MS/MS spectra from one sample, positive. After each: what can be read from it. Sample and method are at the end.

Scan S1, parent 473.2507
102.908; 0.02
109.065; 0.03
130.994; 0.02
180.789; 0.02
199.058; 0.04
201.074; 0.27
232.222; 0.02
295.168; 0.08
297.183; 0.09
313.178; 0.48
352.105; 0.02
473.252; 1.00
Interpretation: Assigned ions: 313.178 C18H26NaO3+, 297.183 C18H26NaO2+, 295.168 C18H24NaO2+, 201.074 C7H14NaO5+. Likely formula C25H38O7 ([M+Na]+, ion C25H38NaO7+). Estimated probability 0.96. Observed at 228 s.

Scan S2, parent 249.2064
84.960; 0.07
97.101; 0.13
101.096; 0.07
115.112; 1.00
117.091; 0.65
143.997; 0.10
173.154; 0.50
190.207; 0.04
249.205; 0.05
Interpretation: Fragments: 117.091 C6H13O2+, 115.112 C7H15O+. Likely formula C13H28O4 ([M+H]+, ion C13H29O4+). Class: Organooxygen compounds. Estimated probability 0.99. Observed at 229 s.
Structure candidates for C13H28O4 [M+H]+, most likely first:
Tri(propylene glycol) butyl ether, CCCCOCC(C)OCC(C)OCC(C)O, p=0.30
2-[2-(2-butoxypropoxy)propoxy]propan-1-ol, CCCCOC(C)COC(C)COC(C)CO, p=0.08
1-[1-(2-butoxypropoxy)propan-2-yloxy]propan-2-ol, CCCCOC(C)COCC(C)OCC(C)O, p=0.04
something else, p=0.58

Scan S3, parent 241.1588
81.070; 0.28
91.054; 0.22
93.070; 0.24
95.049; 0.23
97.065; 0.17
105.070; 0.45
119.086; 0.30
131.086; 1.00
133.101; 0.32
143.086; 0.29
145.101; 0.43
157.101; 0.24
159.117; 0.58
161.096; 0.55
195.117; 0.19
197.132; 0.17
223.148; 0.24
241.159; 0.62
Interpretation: Assigned ions: 161.096 C11H13O+, 159.117 C12H15+, 131.086 C10H11+. The ion is C17H21O+. Estimated probability 1.00. Observed at 235 s.

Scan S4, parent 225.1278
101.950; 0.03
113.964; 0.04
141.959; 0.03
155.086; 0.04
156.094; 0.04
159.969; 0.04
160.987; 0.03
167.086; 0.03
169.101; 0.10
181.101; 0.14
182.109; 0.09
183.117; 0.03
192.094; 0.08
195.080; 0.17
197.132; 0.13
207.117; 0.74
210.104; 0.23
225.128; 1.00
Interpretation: Assigned ions: 207.117 C16H15+, 197.132 C15H17+, 195.080 C14H11O+, 181.101 C14H13+, 169.101 C13H13+, 155.086 C12H11+. The ion is C16H17O+. Estimated probability 0.99. Observed at 236 s.

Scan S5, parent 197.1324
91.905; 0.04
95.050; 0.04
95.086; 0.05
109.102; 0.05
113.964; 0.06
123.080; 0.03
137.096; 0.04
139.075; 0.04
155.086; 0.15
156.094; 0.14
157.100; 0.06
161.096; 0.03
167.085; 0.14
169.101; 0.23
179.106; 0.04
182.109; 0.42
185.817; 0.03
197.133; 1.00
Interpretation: Assigned ions: 169.101 C13H13+, 167.085 C13H11+, 155.086 C12H11+, 95.086 C7H11+. The ion is C15H17+. Estimated probability 1.00. Observed at 236 s.

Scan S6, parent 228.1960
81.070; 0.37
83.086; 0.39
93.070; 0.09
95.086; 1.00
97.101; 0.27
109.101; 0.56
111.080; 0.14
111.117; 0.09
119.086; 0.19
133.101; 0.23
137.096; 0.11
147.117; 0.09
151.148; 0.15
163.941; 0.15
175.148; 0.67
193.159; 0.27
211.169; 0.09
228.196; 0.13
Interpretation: Peaks explained: 175.148 C13H19+, 109.101 C8H13+, 95.086 C7H11+, 83.086 C6H11+. The ion is C13H26NO2+. Class: Fatty Acyls. Estimated probability 1.00. Observed at 237 s.

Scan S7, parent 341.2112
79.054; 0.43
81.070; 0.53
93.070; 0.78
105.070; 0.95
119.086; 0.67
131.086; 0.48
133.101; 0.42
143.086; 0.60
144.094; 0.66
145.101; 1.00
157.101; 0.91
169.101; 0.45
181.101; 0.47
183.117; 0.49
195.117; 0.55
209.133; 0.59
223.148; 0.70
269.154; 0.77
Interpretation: Fragment formulas: 157.101 C12H13+, 145.101 C11H13+, 105.070 C8H9+. The ion is C22H29O3+. Estimated probability 1.00. Observed at 237 s.

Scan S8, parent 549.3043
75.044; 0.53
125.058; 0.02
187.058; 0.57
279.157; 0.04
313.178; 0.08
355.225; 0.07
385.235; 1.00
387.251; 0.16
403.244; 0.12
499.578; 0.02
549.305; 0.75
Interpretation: Likely formula C28H46O9 ([M+Na]+, ion C28H46NaO9+). Estimated probability 0.94. Observed at 238 s.

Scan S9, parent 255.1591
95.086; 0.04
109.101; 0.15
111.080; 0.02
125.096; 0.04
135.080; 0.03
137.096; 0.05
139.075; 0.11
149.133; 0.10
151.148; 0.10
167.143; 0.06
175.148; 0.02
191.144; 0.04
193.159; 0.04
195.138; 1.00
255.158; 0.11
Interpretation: Fragments: 195.138 C12H19O2+, 139.075 C8H11O2+, 109.101 C8H13+. The ion is C14H23O4+. Estimated probability 0.99. Observed at 239 s.

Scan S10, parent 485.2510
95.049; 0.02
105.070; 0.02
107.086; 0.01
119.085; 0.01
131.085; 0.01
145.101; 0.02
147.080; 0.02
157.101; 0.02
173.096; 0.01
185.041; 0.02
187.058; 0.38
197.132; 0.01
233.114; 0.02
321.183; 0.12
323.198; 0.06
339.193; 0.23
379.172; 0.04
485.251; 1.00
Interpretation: Main product ions: 379.172 C18H28NaO7+, 339.193 C20H28NaO3+, 323.198 C20H28NaO2+, 321.183 C20H26NaO2+, 187.058 C6H12NaO5+, 157.101 C12H13+. Likely formula C26H38O7 ([M+Na]+, ion C26H38NaO7+). Estimated probability 0.98. Observed at 240 s.

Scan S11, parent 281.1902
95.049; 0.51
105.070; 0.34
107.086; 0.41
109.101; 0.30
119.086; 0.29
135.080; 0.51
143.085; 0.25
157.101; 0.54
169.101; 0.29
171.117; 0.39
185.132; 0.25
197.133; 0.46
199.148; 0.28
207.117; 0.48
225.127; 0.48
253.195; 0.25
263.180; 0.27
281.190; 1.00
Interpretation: The ion is C20H25O+. Estimated probability 1.00. Observed at 240 s.

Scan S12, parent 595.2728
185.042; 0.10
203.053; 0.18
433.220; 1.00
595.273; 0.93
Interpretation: Fragment formulas: 433.220 C22H34NaO7+, 203.053 C6H12NaO6+, 185.042 C6H10NaO5+. Likely formula C28H44O12 ([M+Na]+, ion C28H44NaO12+). Estimated probability 0.99. Observed at 245 s.

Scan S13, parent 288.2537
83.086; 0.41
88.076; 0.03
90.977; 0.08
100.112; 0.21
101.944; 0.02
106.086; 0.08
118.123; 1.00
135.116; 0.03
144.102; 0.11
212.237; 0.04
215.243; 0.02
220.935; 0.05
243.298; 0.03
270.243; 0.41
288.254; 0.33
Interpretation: Fragments: 270.243 C16H32NO2+, 118.123 C6H16NO+, 83.086 C6H11+. Likely formula C16H33NO3 ([M+H]+, ion C16H34NO3+). Class: Fatty Acyls. Estimated probability 0.98. Observed at 246 s.

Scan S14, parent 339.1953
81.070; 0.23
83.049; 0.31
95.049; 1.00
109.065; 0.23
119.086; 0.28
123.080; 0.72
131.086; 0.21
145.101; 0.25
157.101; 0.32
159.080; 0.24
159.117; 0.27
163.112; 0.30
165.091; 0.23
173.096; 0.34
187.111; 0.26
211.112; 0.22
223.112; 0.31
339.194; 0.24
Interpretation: Assigned ions: 123.080 C8H11O+, 95.049 C6H7O+. The ion is C22H27O3+. Estimated probability 0.99. Observed at 249 s.

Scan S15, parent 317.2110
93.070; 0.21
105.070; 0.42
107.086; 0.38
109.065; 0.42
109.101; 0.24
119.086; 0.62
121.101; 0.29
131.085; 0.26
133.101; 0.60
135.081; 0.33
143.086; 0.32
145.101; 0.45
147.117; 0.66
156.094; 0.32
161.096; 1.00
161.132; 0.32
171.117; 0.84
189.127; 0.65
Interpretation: Assigned ions: 171.117 C13H15+, 161.096 C11H13O+. Likely formula C20H28O3 ([M+H]+, ion C20H29O3+). Estimated probability 0.80. Observed at 249 s.

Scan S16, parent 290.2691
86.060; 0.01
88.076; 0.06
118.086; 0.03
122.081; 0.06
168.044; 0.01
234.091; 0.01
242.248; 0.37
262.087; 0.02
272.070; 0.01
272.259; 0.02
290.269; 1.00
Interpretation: Assigned ions: 242.248 C15H32NO+, 122.081 C4H12NO3+, 88.076 C4H10NO+. Likely formula C16H35NO3 ([M+H]+, ion C16H36NO3+). Class: Organonitrogen compounds. Estimated probability 0.79. Observed at 249 s.
Structure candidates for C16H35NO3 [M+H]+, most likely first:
N,N-bis(2-hydroxyethyl)dodecan-1-amine oxide, CCCCCCCCCCCC[N+]([O-])(CCO)CCO, p=0.30
something else, p=0.70

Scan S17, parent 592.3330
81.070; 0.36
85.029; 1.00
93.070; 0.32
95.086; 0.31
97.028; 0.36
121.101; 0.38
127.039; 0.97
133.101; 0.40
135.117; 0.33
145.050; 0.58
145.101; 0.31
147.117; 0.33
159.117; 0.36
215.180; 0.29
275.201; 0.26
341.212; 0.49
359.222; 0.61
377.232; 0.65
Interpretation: Main product ions: 145.050 C6H9O4+, 127.039 C6H7O3+, 85.029 C4H5O2+. Likely formula C28H46O12 ([M+NH4]+, ion C28H50NO12+). Estimated probability 1.00. Observed at 252 s.

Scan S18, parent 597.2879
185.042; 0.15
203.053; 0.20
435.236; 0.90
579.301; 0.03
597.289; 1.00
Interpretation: Fragments: 435.236 C22H36NaO7+, 203.053 C6H12NaO6+, 185.042 C6H10NaO5+. The ion is C28H46NaO12+. Estimated probability 0.92. Observed at 252 s.

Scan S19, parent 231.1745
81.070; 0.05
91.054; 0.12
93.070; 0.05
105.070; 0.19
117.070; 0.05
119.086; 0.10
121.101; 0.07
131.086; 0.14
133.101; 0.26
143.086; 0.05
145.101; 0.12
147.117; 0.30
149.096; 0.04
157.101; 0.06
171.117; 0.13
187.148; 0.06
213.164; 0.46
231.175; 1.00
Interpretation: Fragments: 213.164 C16H21+, 171.117 C13H15+, 147.117 C11H15+, 133.101 C10H13+, 131.086 C10H11+, 105.070 C8H9+. Level 3: related to the [M+H-2H2O]+ ion of 5-hydroxyculmorin, CC1(C)C(O)CCC2(C)C3C(O)CC2(C)C(O)C31, with +C (+12.0000 Da). Ion formula C16H23O+. Treat the relationship as a lead only. Observed at 253 s.

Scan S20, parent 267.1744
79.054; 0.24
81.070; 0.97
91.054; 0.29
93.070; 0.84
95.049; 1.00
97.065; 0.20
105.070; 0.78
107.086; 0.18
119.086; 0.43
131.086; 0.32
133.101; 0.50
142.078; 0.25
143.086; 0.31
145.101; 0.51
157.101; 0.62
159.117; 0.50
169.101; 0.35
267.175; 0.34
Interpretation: Main product ions: 105.070 C8H9+, 95.049 C6H7O+, 93.070 C7H9+, 81.070 C6H9+. The ion is C19H23O+. Class: Steroids and steroid derivatives. Estimated probability 1.00. Observed at 253 s.

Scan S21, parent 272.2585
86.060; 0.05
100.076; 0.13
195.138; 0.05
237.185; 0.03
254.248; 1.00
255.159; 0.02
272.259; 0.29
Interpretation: Peaks explained: 254.248 C16H32NO+, 100.076 C5H10NO+, 86.060 C4H8NO+. Likely formula C16H33NO2 ([M+H]+, ion C16H34NO2+). Estimated probability 0.80. Observed at 254 s.
Structure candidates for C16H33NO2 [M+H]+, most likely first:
CCCCCCCCCCCCN1CCOC(O)C1 (in silico), p=0.11
something else, p=0.89

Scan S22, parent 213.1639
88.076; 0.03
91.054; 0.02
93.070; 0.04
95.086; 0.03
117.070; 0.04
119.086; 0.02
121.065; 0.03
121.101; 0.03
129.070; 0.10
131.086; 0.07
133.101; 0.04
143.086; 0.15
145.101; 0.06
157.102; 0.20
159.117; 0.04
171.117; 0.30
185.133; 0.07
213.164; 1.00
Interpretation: Fragment formulas: 171.117 C13H15+, 157.102 C12H13+, 143.086 C11H11+, 129.070 C10H9+. The ion is C16H21+. Estimated probability 1.00. Observed at 255 s.

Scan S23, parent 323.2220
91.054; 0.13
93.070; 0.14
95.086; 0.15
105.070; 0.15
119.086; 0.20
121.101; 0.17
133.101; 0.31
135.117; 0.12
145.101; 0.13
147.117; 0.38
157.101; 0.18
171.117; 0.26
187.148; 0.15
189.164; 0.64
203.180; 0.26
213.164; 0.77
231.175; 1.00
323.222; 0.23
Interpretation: Assigned ions: 231.175 C16H23O+, 213.164 C16H21+, 189.164 C14H21+, 171.117 C13H15+, 147.117 C11H15+, 133.101 C10H13+. The ion is C19H31O4+. Estimated probability 1.00. Observed at 256 s.

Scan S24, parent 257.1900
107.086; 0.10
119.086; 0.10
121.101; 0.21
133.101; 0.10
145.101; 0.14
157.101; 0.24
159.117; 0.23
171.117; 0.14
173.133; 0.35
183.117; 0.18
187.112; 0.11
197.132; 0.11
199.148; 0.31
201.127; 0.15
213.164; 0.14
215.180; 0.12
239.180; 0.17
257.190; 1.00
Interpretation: Fragments: 199.148 C15H19+, 173.133 C13H17+, 157.101 C12H13+. The ion is C18H25O+. Class: Prenol lipids. Estimated probability 1.00. Observed at 257 s.

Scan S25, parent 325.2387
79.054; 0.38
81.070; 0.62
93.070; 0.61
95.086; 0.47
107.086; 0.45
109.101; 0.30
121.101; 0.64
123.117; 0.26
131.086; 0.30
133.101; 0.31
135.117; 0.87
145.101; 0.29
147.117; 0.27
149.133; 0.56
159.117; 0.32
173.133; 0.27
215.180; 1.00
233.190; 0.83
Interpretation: Peaks explained: 233.190 C16H25O+, 215.180 C16H23+, 135.117 C10H15+, 81.070 C6H9+. The ion is C19H33O4+. Estimated probability 1.00. Observed at 259 s.

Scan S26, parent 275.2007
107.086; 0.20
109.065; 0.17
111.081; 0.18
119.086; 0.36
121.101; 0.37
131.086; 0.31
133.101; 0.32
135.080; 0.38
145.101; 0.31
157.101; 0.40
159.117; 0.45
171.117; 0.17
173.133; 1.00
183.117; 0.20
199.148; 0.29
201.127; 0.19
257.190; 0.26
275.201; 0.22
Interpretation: Main product ions: 173.133 C13H17+, 159.117 C12H15+, 157.101 C12H13+. The ion is C18H27O2+. Class: Prenol lipids. Estimated probability 1.00. Observed at 262 s.

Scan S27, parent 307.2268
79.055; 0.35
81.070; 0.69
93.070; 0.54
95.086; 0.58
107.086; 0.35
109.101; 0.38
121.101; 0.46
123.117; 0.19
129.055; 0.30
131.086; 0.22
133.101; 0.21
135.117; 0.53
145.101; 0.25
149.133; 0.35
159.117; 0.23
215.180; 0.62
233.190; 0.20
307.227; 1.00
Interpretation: Assigned ions: 215.180 C16H23+, 95.086 C7H11+, 81.070 C6H9+. The ion is C19H31O3+. Estimated probability 1.00. Observed at 263 s.

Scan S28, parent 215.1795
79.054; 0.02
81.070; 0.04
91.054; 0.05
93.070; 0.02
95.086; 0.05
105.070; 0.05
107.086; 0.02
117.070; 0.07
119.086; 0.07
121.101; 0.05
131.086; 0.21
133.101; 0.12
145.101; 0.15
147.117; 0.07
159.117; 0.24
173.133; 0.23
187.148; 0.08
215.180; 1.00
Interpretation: Assigned ions: 187.148 C14H19+, 173.133 C13H17+, 159.117 C12H15+, 145.101 C11H13+, 133.101 C10H13+, 131.086 C10H11+. The ion is C16H23+. Possibly formed in the source. Estimated probability 1.00. Co-elutes with S25, which gives this ion as a fragment: possibly formed in the source. Observed at 263 s.

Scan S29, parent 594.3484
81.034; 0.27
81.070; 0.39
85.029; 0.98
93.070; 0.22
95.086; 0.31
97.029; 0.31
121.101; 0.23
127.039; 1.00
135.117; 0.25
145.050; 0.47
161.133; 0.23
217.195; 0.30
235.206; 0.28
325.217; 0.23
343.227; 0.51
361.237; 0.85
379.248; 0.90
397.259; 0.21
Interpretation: Assigned ions: 145.050 C6H9O4+, 127.039 C6H7O3+, 97.029 C5H5O2+, 95.086 C7H11+, 85.029 C4H5O2+, 81.070 C6H9+. Likely formula C28H48O12 ([M+NH4]+, ion C28H52NO12+). Estimated probability 1.00. Observed at 265 s.

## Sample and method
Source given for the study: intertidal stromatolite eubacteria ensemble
Mass spectrometer: Q Exactive
Preparation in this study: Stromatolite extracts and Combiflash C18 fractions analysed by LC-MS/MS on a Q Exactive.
Setting: intertidal pool
Title: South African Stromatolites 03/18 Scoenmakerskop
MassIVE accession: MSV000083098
